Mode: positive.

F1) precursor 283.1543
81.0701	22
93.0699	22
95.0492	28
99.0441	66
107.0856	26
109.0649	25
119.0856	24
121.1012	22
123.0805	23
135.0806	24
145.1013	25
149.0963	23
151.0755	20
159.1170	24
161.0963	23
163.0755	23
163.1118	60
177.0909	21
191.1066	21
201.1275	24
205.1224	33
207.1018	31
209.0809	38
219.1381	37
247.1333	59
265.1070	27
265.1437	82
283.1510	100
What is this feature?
Unknown. tR 5.1 min.

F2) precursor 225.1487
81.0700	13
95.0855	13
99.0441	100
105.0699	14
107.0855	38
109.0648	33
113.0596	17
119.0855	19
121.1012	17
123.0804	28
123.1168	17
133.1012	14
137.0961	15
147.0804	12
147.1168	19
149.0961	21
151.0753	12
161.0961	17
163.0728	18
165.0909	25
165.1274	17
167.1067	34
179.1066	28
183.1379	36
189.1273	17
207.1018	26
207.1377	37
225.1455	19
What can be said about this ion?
The ion is C13H21O3+. tR 5.2 min.
Peaks:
- 207.1377 C13H19O2+
- 189.1273 C13H17O+
- 183.1379 C11H19O2+
- 179.1066 C11H15O2+
- 167.1067 C10H15O2+
- 165.1274 C11H17O+
- 165.0909 C10H13O2+
- 161.0961 C11H13O+
- 151.0753 C9H11O2+
- 149.0961 C10H13O+
- 147.1168 C11H15+
- 147.0804 C10H11O+
- 137.0961 C9H13O+
- 123.1168 C9H15+
- 119.0855 C9H11+
- 113.0596 C6H9O2+
- 109.0648 C7H9O+
- 107.0855 C8H11+
- 105.0699 C8H9+
- 99.0441 C5H7O2+
- 95.0855 C7H11+
- 81.0700 C6H9+

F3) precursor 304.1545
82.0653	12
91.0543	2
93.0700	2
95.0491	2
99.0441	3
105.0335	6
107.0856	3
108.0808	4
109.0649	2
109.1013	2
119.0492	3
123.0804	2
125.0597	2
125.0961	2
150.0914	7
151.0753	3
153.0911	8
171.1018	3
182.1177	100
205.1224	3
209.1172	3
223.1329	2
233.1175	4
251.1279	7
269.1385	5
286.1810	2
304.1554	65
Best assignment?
Formula C17H21NO4, ion [M+H]+. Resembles Cocaine (COC(=O)C1C(OC(=O)c2ccccc2)CC2CCC1N2C) but not peak for peak; possibly an isomer. Belongs to Benzenoids / Benzene and substituted derivatives. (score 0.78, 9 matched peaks). tR 5.2 min.
Peaks:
- 304.1554 precursor
- 182.1177 C10H16NO2+
- 150.0914 C9H12NO+
- 119.0492 C8H7O+
- 108.0808 C7H10N+
- 105.0335 C7H5O+
- 93.0700 C7H9+
- 91.0543 C7H7+
- 82.0653 C5H8N+

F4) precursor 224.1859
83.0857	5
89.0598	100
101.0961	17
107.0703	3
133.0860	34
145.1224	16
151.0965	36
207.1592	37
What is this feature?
[M+NH4]+ of C10H22O4: Triethylene glycol monobutyl ether, CCCCOCCOCCOCCO. Likely class: Organooxygen compounds. tR 5.3 min.
Peaks:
- 207.1592 C10H23O4+
- 151.0965 C6H15O4+
- 145.1224 C8H17O2+
- 101.0961 C6H13O+
- 89.0598 C4H9O2+
- 83.0857 C6H11+
Chance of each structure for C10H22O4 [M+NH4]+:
- Triethylene glycol monobutyl ether, CCCCOCCOCCOCCO, p=0.96
- none of these, p=0.04

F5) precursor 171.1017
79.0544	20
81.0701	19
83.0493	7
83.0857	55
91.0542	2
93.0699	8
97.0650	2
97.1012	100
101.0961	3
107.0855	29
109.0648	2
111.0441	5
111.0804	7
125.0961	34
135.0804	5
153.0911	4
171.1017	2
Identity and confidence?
The ion is C9H15O3+. tR 5.3 min.
Peaks:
- 171.1017 precursor
- 153.0911 C9H13O2+
- 135.0804 C9H11O+
- 125.0961 C8H13O+
- 111.0804 C7H11O+
- 111.0441 C6H7O2+
- 107.0855 C8H11+
- 97.1012 C7H13+
- 93.0699 C7H9+
- 83.0857 C6H11+
- 83.0493 C5H7O+
- 81.0701 C6H9+
- 79.0544 C6H7+

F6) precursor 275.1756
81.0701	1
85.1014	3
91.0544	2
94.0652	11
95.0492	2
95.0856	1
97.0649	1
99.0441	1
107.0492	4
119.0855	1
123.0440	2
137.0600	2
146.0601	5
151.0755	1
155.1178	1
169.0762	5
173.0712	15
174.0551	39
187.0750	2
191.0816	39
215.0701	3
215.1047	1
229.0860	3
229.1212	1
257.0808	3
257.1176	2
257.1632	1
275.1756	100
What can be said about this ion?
Ion C16H23N2O2+, likely [M+H]+ of C16H22N2O2; structure open. tR 5.4 min.
Peaks:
- 275.1756 precursor
- 191.0816 C10H11N2O2+
- 187.0750 C12H11O2+
- 174.0551 C10H8NO2+
- 173.0712 C10H9N2O+
- 146.0601 C9H8NO+
- 137.0600 C8H9O2+
- 107.0492 C7H7O+
- 95.0492 C6H7O+
- 94.0652 C6H8N+
- 91.0544 C7H7+
- 85.1014 C6H13+

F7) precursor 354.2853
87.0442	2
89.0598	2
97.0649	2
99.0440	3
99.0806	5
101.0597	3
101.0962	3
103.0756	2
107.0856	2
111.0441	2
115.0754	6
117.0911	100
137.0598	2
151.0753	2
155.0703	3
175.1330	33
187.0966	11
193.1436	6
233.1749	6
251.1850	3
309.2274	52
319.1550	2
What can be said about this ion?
Ion C17H40NO6+, likely [M+NH4]+ of C17H36O6; structure open. Likely class: Organooxygen compounds. tR 5.4 min.
Peaks:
- 309.2274 C15H33O6+
- 193.1436 C9H21O4+
- 187.0966 C9H15O4+
- 175.1330 C9H19O3+
- 117.0911 C6H13O2+
- 115.0754 C6H11O2+
- 99.0806 C6H11O+
Chance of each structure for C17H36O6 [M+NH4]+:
- CCOCC(C)OCC(C)OCC(C)OCC(C)OCC(C)O, p=0.43
- CCOC(C)COC(C)COC(C)COC(C)COC(C)CO, p=0.11
- CCOCCCOCCCOCCCOCCCOCCCO (in silico), p=0.03
- none of these, p=0.43

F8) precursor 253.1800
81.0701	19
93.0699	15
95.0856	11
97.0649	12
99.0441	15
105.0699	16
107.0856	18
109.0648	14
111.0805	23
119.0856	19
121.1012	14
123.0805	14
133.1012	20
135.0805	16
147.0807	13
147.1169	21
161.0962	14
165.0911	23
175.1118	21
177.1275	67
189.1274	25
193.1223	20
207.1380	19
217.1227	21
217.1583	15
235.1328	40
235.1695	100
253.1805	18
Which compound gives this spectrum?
Ion C15H25O3+, likely [M+H]+ of C15H24O3; structure open. tR 5.4 min.
Peaks:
- 253.1805 precursor
- 235.1695 C15H23O2+
- 217.1583 C15H21O+
- 207.1380 C13H19O2+
- 193.1223 C12H17O2+
- 189.1274 C13H17O+
- 177.1275 C12H17O+
- 175.1118 C12H15O+
- 165.0911 C10H13O2+
- 147.1169 C11H15+
- 135.0805 C9H11O+
- 119.0856 C9H11+
- 111.0805 C7H11O+
- 109.0648 C7H9O+
- 107.0856 C8H11+
- 105.0699 C8H9+
- 99.0441 C5H7O2+
- 97.0649 C6H9O+
- 95.0856 C7H11+
- 93.0699 C7H9+
- 81.0701 C6H9+

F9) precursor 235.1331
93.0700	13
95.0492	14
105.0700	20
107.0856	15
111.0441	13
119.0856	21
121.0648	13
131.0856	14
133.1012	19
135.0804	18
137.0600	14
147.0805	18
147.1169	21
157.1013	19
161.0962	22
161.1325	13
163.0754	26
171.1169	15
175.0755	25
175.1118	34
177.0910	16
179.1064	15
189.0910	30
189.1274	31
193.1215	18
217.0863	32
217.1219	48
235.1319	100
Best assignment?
The ion is C14H19O3+. Possibly formed in the source. May be an in-source fragment of F8. tR 5.5 min.
Peaks:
- 235.1319 precursor
- 217.1219 C14H17O2+
- 193.1215 C12H17O2+
- 189.1274 C13H17O+
- 189.0910 C12H13O2+
- 179.1064 C11H15O2+
- 177.0910 C11H13O2+
- 175.1118 C12H15O+
- 175.0755 C11H11O2+
- 171.1169 C13H15+
- 163.0754 C10H11O2+
- 161.1325 C12H17+
- 161.0962 C11H13O+
- 157.1013 C12H13+
- 147.1169 C11H15+
- 147.0805 C10H11O+
- 137.0600 C8H9O2+
- 135.0804 C9H11O+
- 131.0856 C10H11+
- 121.0648 C8H9O+
- 119.0856 C9H11+
- 111.0441 C6H7O2+
- 107.0856 C8H11+
- 105.0700 C8H9+
- 95.0492 C6H7O+
- 93.0700 C7H9+

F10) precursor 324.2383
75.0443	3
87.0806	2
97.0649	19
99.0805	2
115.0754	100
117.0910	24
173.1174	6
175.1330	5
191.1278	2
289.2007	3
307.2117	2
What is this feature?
Ion C15H34NO6+, likely [M+NH4]+ of C15H30O6; structure open. tR 5.5 min.
Peaks:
- 175.1330 C9H19O3+
- 173.1174 C9H17O3+
- 117.0910 C6H13O2+
- 115.0754 C6H11O2+
- 97.0649 C6H9O+

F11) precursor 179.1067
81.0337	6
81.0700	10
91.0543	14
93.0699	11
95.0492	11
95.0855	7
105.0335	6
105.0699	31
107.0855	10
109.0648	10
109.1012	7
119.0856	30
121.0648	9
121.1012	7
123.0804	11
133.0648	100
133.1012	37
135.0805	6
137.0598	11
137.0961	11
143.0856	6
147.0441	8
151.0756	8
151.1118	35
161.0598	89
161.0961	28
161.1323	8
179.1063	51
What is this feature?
The ion is C11H15O2+. May be an in-source fragment of F9. tR 5.5 min.
Peaks:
- 179.1063 precursor
- 161.0961 C11H13O+
- 151.1118 C10H15O+
- 151.0756 C9H11O2+
- 143.0856 C11H11+
- 137.0961 C9H13O+
- 137.0598 C8H9O2+
- 135.0805 C9H11O+
- 133.0648 C9H9O+
- 121.0648 C8H9O+
- 119.0856 C9H11+
- 109.1012 C8H13+
- 109.0648 C7H9O+
- 107.0855 C8H11+
- 105.0699 C8H9+
- 105.0335 C7H5O+
- 95.0855 C7H11+
- 95.0492 C6H7O+
- 93.0699 C7H9+
- 91.0543 C7H7+
- 81.0700 C6H9+
- 81.0337 C5H5O+

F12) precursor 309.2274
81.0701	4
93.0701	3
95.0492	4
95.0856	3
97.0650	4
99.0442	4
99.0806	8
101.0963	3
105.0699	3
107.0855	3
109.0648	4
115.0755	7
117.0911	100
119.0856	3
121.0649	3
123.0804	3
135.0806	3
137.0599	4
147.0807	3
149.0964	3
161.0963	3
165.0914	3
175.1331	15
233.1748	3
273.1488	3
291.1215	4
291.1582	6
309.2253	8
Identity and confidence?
Ion C15H33O6+, likely [M+H]+ of C15H32O6; structure open. Likely class: Organooxygen compounds. tR 5.5 min.
Peaks:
- 309.2253 precursor
- 175.1331 C9H19O3+
- 117.0911 C6H13O2+
- 115.0755 C6H11O2+
- 99.0806 C6H11O+
- 97.0650 C6H9O+
Chance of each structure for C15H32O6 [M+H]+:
- OCCCOCCCOCCCOCCCOCCCO, p=0.09
- PPG (5), CC(O)COC(C)COC(C)COC(C)COC(C)CO, p=0.05
- none of these, p=0.86

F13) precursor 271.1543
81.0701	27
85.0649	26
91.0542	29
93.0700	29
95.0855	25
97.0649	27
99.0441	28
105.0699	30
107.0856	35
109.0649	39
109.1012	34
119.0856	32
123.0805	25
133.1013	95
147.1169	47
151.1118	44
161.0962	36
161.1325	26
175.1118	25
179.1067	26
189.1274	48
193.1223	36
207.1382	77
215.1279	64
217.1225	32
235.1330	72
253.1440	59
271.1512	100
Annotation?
No annotation. tR 5.5 min.

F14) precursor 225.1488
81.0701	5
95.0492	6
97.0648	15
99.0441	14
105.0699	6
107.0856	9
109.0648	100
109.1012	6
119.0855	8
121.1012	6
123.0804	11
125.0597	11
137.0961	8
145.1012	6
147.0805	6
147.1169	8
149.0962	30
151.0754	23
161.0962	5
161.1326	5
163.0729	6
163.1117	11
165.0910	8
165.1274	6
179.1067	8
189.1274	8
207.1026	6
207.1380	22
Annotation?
The ion is C13H21O3+. tR 5.5 min.
Peaks:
- 207.1380 C13H19O2+
- 189.1274 C13H17O+
- 179.1067 C11H15O2+
- 165.1274 C11H17O+
- 165.0910 C10H13O2+
- 163.1117 C11H15O+
- 161.1326 C12H17+
- 161.0962 C11H13O+
- 151.0754 C9H11O2+
- 149.0962 C10H13O+
- 147.1169 C11H15+
- 147.0805 C10H11O+
- 145.1012 C11H13+
- 137.0961 C9H13O+
- 125.0597 C7H9O2+
- 119.0855 C9H11+
- 109.1012 C8H13+
- 109.0648 C7H9O+
- 107.0856 C8H11+
- 105.0699 C8H9+
- 99.0441 C5H7O2+
- 97.0648 C6H9O+
- 95.0492 C6H7O+
- 81.0701 C6H9+

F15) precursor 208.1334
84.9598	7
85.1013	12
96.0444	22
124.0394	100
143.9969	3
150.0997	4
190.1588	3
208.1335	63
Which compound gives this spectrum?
The ion is C12H18NO2+. Likely class: Pyridines and derivatives. tR 5.5 min.
Peaks:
- 208.1335 precursor
- 124.0394 C6H6NO2+
- 96.0444 C5H6NO+
- 85.1013 C6H13+

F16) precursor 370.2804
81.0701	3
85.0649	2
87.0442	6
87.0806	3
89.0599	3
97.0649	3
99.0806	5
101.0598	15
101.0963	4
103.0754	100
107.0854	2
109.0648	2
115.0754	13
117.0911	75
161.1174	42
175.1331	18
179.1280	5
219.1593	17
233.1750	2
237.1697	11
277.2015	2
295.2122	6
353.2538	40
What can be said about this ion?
Ion C17H40NO7+, likely [M+NH4]+ of C17H36O7; structure open. tR 5.6 min.
Peaks:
- 353.2538 C17H37O7+
- 295.2122 C14H31O6+
- 237.1697 C11H25O5+
- 179.1280 C8H19O4+
- 175.1331 C9H19O3+
- 161.1174 C8H17O3+
- 117.0911 C6H13O2+
- 115.0754 C6H11O2+
- 103.0754 C5H11O2+
- 101.0598 C5H9O2+
- 99.0806 C6H11O+
- 87.0442 C4H7O2+
Chance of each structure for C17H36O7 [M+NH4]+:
- CC(O)COC(C)COC(C)COC(C)COC(C)COCCO (in silico), p=0.07
- OCCCOCCCOCCCOCCCOCCOCCCO (in silico), p=0.03
- none of these, p=0.90

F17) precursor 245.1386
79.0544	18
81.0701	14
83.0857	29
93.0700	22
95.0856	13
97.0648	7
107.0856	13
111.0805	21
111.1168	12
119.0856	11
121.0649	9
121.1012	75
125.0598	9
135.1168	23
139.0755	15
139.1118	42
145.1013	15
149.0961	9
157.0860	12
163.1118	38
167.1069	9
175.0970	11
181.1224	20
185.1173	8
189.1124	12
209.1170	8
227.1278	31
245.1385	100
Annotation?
Ion C12H21O5+, likely [M+H]+ of C12H20O5; structure open. tR 5.6 min.
Peaks:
- 245.1385 precursor
- 227.1278 C12H19O4+
- 209.1170 C12H17O3+
- 189.1124 C9H17O4+
- 185.1173 C10H17O3+
- 181.1224 C11H17O2+
- 175.0970 C8H15O4+
- 167.1069 C10H15O2+
- 163.1118 C11H15O+
- 157.0860 C8H13O3+
- 149.0961 C10H13O+
- 145.1013 C11H13+
- 139.1118 C9H15O+
- 139.0755 C8H11O2+
- 135.1168 C10H15+
- 125.0598 C7H9O2+
- 121.0649 C8H9O+
- 119.0856 C9H11+
- 111.1168 C8H15+
- 111.0805 C7H11O+
- 107.0856 C8H11+
- 97.0648 C6H9O+
- 95.0856 C7H11+
- 93.0700 C7H9+
- 83.0857 C6H11+
- 81.0701 C6H9+
- 79.0544 C6H7+
Chance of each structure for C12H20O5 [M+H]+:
- Pandangolide 1a, CC1CCCCCC(O)C(=O)C(O)CC(=O)O1, p=0.09
- 6-[5-(carboxymethyl)oxolan-2-yl]hexanoic acid, O=C(O)CCCCCC1CCC(CC(=O)O)O1, p=0.05
- O=C(O)CCCCCCCC1OC(=O)CC1O, p=0.03
- none of these, p=0.83

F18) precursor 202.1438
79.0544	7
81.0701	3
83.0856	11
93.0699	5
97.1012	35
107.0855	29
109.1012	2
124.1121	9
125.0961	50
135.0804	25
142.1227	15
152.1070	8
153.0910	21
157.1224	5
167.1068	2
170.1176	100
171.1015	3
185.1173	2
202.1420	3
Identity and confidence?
The ion is C10H20NO3+. Likely class: Fatty Acyls. tR 5.6 min.
Peaks:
- 202.1420 precursor
- 170.1176 C9H16NO2+
- 157.1224 C9H17O2+
- 153.0910 C9H13O2+
- 152.1070 C9H14NO+
- 142.1227 C8H16NO+
- 135.0804 C9H11O+
- 125.0961 C8H13O+
- 124.1121 C8H14N+
- 107.0855 C8H11+
- 97.1012 C7H13+
- 93.0699 C7H9+
- 83.0856 C6H11+
- 79.0544 C6H7+

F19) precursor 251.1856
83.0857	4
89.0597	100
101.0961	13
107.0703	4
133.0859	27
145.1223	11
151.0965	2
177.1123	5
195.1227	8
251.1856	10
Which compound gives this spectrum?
Putatively Tetraethyleneglycol monobutyl ether (C12H26O5, [M+H]+): CCCCOCCOCCOCCOCCO Isomers are not excluded. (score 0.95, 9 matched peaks). tR 5.6 min.
Peaks:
- 251.1856 precursor
- 195.1227 C8H19O5+
- 177.1123 C8H17O4+
- 151.0965 C6H15O4+
- 145.1223 C8H17O2+
- 107.0703 C4H11O3+
- 101.0961 C6H13O+
- 89.0597 C4H9O2+
- 83.0857 C6H11+

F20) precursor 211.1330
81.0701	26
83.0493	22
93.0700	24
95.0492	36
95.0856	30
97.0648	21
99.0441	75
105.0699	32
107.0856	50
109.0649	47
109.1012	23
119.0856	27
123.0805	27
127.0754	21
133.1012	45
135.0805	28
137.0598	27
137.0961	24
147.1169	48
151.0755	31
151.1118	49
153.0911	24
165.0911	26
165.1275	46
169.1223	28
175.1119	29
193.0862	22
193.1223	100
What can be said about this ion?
Ion C12H19O3+, likely [M+H]+ of C12H18O3; structure open. tR 5.6 min.
Peaks:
- 193.1223 C12H17O2+
- 175.1119 C12H15O+
- 169.1223 C10H17O2+
- 165.1275 C11H17O+
- 165.0911 C10H13O2+
- 153.0911 C9H13O2+
- 151.1118 C10H15O+
- 151.0755 C9H11O2+
- 147.1169 C11H15+
- 137.0961 C9H13O+
- 137.0598 C8H9O2+
- 135.0805 C9H11O+
- 127.0754 C7H11O2+
- 119.0856 C9H11+
- 109.1012 C8H13+
- 109.0649 C7H9O+
- 107.0856 C8H11+
- 105.0699 C8H9+
- 99.0441 C5H7O2+
- 97.0648 C6H9O+
- 95.0856 C7H11+
- 95.0492 C6H7O+
- 93.0700 C7H9+
- 83.0493 C5H7O+
- 81.0701 C6H9+

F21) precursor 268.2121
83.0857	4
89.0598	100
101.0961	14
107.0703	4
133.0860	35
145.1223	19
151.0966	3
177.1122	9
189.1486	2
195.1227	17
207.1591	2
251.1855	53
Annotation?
[M+NH4]+ of C12H26O5: Tetraethyleneglycol monobutyl ether, CCCCOCCOCCOCCOCCO. Likely class: Organooxygen compounds. tR 5.6 min.
Peaks:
- 251.1855 C12H27O5+
- 195.1227 C8H19O5+
- 145.1223 C8H17O2+
- 101.0961 C6H13O+
- 89.0598 C4H9O2+
- 83.0857 C6H11+
Chance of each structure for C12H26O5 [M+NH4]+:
- Tetraethyleneglycol monobutyl ether, CCCCOCCOCCOCCOCCO, p=0.92
- none of these, p=0.08

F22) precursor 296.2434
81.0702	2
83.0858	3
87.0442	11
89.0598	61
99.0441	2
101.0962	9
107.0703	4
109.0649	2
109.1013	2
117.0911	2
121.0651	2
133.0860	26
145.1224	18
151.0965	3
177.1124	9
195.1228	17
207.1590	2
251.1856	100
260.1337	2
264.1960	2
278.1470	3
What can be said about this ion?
Ion C14H34NO5+, likely [M+NH4]+ of C14H30O5; structure open. tR 5.6 min.
Peaks:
- 251.1856 C12H27O5+
- 195.1228 C8H19O5+
- 145.1224 C8H17O2+
- 101.0962 C6H13O+
- 89.0598 C4H9O2+
- 87.0442 C4H7O2+
Chance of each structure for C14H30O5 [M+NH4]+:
- 1-[2-[2-[2-(2-ethoxyethoxy)ethoxy]ethoxy]ethoxy]butane, CCCCOCCOCCOCCOCCOCC, p=0.36
- none of these, p=0.64

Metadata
Source given for the study: environmental samples
MS platform: Q Exactive
Material: aerosol filter extract
Title: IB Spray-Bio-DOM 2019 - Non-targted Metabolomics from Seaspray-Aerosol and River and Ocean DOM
